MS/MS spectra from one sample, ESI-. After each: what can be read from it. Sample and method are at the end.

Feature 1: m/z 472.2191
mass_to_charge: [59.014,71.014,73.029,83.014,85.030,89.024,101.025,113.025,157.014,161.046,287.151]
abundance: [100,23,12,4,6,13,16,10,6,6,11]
ion: ["C2H3O2-","C3H3O2-","C3H5O2-","C4H3O2-","C4H5O2-","C3H5O3-","C4H5O3-","C5H5O3-","C6H5O5-","C6H9O5-","C14H23O6-"]
Best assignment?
Ion formula C22H34NO10-; adduct and structure open. Confidence 0.95. Collision energy 27.5.

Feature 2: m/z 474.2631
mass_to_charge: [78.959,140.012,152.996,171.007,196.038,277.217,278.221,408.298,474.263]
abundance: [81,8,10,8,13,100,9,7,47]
ion: ["O3P-","C2H7NO4P-","C3H6O5P-","C3H8O6P-","C5H11NO5P-","C18H29O2-",null,null,"precursor"]
Best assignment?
lysophosphatidylethanolamine; LPE 18:3; C23H42NO7P; [M-H]-. The chain is known only by its carbons and double bonds. Collision energy 27.5.

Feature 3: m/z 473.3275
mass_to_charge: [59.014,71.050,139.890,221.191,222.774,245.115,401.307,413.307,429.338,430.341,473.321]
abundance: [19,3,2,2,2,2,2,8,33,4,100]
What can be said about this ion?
Unassigned. Collision energy 27.5.

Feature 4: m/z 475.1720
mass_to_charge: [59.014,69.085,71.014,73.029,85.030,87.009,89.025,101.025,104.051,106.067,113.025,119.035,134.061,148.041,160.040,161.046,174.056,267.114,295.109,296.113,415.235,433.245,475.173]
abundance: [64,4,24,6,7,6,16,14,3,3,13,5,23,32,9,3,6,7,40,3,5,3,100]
ion: ["C2H3O2-",null,"C3H3O2-","C3H5O2-","C4H5O2-","C3H3O3-","C3H5O3-","C4H5O3-","C7H6N-","C7H8N-","C5H5O3-","C4H7O4-","C8H8NO-","C8H6NO2-","C9H6NO2-",null,"C10H8NO2-","C16H15N2O2-","C17H15N2O3-",null,null,null,"precursor"]
What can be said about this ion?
C23H27N2O9-; most likely C23H28N2O9 as [M-H]-. No structure assigned. Confidence 0.96. Collision energy 27.5.

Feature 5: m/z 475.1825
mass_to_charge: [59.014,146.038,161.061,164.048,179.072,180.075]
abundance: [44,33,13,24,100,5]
ion: ["C2H3O2-","C9H6O2-•","C10H9O2-","C9H8O3-•","C10H11O3-",null]
Which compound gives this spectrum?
Ion formula C21H31O12-; adduct and structure open. Confidence 0.98. Collision energy 27.5.
Candidates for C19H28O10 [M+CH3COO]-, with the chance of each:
  0.24 COc1cc(C=CCO)ccc1OC(CO)COC1OC(CO)C(O)C(O)C1O
  0.04 COc1cc(C=CCOC(CO)COC2OC(CO)C(O)C(O)C2O)ccc1O
  0.72 not listed

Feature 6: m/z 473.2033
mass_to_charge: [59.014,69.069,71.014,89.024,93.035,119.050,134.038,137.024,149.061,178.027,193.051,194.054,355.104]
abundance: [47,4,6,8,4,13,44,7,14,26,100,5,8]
ion: ["C2H3O2-",null,"C3H3O2-","C3H5O3-","C6H5O-","C8H7O-","C8H6O2-•","C7H5O3-","C9H9O2-","C9H6O4-•","C10H9O4-",null,"C16H19O9-"]
Identity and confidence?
Best ion formula, uncertain: C22H33O11-. Confidence 0.63. Collision energy 27.5.

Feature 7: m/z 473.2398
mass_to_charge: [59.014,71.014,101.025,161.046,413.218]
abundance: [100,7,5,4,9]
ion: ["C2H3O2-","C3H3O2-","C4H5O3-","C6H9O5-","C21H33O8- (loss of C2H4O2)"]
What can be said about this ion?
Ion formula C23H37O10-; adduct and structure open. Class: Prenol lipids. Confidence 0.99. Collision energy 27.5.

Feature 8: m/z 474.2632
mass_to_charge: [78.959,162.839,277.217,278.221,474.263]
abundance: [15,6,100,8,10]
ion: ["O3P-",null,"C18H29O2-",null,"precursor"]
Best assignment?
Level 3: LPE 18:3 | C23H42NO7P | [M-H]-. Collision energy 27.5.

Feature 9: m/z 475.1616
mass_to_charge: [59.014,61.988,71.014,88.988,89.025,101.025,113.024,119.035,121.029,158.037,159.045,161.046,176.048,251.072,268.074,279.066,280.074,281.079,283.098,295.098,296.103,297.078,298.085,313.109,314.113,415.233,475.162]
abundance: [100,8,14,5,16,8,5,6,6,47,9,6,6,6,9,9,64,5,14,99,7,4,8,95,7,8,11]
ion: ["C2H3O2-",null,"C3H3O2-","C2HO4-","C3H5O3-","C4H5O3-","C5H5O3-","C4H7O4-","C7H5O2-","C10H6O2-•","C10H7O2-","C6H9O5-",null,"C16H11O3-",null,"C17H11O4-","C17H12O4-•",null,"C17H15O4-","C18H15O4-",null,"C17H13O5-",null,"C18H17O5-",null,null,"precursor"]
What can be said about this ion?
C24H27O10-; most likely C24H28O10 as [M-H]-. No structure assigned. Confidence 0.99. Collision energy 27.5.

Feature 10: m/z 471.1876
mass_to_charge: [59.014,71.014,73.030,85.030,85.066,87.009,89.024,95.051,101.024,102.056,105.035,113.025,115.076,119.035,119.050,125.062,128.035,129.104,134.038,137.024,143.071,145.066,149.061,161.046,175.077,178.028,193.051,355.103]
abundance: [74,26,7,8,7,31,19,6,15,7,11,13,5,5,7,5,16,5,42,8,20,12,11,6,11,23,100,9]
ion: ["C2H3O2-","C3H3O2-","C3H5O2-","C4H5O2-","C5H9O-","C3H3O3-","C3H5O3-","C6H7O-","C4H5O3-",null,"C7H5O-","C5H5O3-","C6H11O2-","C4H7O4-","C8H7O-","C7H9O2-",null,null,"C8H6O2-•","C7H5O3-","C7H11O3-","C10H9O-","C9H9O2-","C6H9O5-","C11H11O2-","C9H6O4-•","C10H9O4-","C16H19O9-"]
What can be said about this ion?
C22H31O11-; most likely C22H32O11 as [M-H]-. No structure assigned. Confidence 0.70. Collision energy 27.5.

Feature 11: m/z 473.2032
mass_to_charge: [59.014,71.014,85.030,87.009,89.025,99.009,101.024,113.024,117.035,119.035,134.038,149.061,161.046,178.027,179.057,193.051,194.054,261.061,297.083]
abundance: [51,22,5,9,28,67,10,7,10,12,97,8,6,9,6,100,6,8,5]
ion: ["C2H3O2-","C3H3O2-","C4H5O2-","C3H3O3-","C3H5O3-","C4H3O3-","C4H5O3-","C5H5O3-","C8H5O-","C4H7O4-","C8H6O2-•","C9H9O2-","C6H9O5-",null,"C6H11O6-","C10H9O4-",null,"C10H13O8-","C10H17O10-"]
Which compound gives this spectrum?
Best ion formula, uncertain: C22H33O11-. Confidence 0.63. Collision energy 27.5.

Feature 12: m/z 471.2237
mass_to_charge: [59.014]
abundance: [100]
ion: ["C2H3O2-"]
Annotation?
Formula C23H36O10 ([M-H]-), rings plus double bonds: 6. No structure assigned. Collision energy 27.5.

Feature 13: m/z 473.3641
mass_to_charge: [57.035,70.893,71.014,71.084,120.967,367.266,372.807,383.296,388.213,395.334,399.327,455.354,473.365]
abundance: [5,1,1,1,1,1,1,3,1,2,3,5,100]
ion: ["C3H5O-",null,"C3H3O2-",null,null,null,null,"C26H39O2- (loss of C4H10O2)",null,"C28H43O- (loss of C2H6O3)","C27H43O2- (loss of C3H6O2)","C30H47O3- (loss of H2O)","precursor"]
Best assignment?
Ion formula C30H49O4-; adduct and structure open. Confidence 0.99. Collision energy 27.5.

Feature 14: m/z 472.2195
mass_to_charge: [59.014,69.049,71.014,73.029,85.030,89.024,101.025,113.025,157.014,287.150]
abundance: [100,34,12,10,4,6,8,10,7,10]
ion: ["C2H3O2-",null,"C3H3O2-","C3H5O2-","C4H5O2-","C3H5O3-","C4H5O3-","C5H5O3-","C6H5O5-","C14H23O6-"]
Annotation?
Ion formula C22H34NO10-; adduct and structure open. Confidence 0.95. Collision energy 27.5.

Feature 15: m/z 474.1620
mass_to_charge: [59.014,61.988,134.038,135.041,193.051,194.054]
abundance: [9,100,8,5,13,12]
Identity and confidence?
No annotation. Collision energy 27.5.

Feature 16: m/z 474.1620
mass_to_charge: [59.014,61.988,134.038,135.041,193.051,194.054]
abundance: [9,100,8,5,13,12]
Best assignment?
Not annotated. Collision energy 27.5.

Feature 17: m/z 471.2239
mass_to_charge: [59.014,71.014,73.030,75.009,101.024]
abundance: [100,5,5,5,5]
ion: ["C2H3O2-","C3H3O2-","C3H5O2-","C2H3O3-","C4H5O3-"]
Annotation?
Best formula C23H36O10 as [M-H]-; not identified further. Collision energy 27.5.

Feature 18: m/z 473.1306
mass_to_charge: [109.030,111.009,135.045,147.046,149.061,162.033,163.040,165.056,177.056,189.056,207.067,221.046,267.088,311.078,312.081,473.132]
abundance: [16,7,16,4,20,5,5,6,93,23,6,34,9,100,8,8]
ion: ["C6H5O2-","C5H3O3-","C8H7O2-","C9H7O2-","C9H9O2-",null,"C9H7O3-","C9H9O3-","C10H9O3-","C11H9O3-","C11H11O4-","C11H9O5-","C13H15O6-","C14H15O8-",null,"precursor"]
Identity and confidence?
C20H25O13-; most likely C20H26O13 as [M-H]-. No structure assigned. Confidence 0.98. Collision energy 27.5.

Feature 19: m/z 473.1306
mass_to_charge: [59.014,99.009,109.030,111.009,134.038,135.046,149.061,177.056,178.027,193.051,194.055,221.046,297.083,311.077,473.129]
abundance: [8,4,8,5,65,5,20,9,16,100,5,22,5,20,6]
ion: ["C2H3O2-","C4H3O3-","C6H5O2-","C5H3O3-","C8H6O2-•","C8H7O2-","C9H9O2-","C10H9O3-","C9H6O4-•","C10H9O4-",null,"C11H9O5-","C10H17O10-","C14H15O8-","precursor"]
Best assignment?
C20H25O13-; most likely C20H26O13 as [M-H]-. No structure assigned. Confidence 0.96. Collision energy 27.5.

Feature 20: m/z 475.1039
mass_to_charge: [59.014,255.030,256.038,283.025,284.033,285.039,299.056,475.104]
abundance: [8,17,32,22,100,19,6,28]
ion: ["C2H3O2-",null,"C14H8O5-•",null,"C15H8O6-•",null,null,"precursor"]
Best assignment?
C26H19O9-; most likely C26H20O9 as [M-H]-. No structure assigned. Class: Flavonoids. Confidence 0.98. Collision energy 27.5.

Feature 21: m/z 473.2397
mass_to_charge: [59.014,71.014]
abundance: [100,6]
ion: ["C2H3O2-","C3H3O2-"]
Which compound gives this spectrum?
Best ion formula, uncertain: C23H37O10-. Confidence 0.51. Collision energy 27.5.

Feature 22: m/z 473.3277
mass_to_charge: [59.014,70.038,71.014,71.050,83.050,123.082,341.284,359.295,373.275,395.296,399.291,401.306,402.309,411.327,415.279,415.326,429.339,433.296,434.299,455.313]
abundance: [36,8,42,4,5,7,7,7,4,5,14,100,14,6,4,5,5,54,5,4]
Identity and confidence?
Unknown. Collision energy 27.5.

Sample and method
Study organism: Platycodon grandiflorus
Mass spectrometer: Q Exactive
Study: Reference metabolome of Platycodon grandiflorus, several tissues, redundant spectra removed
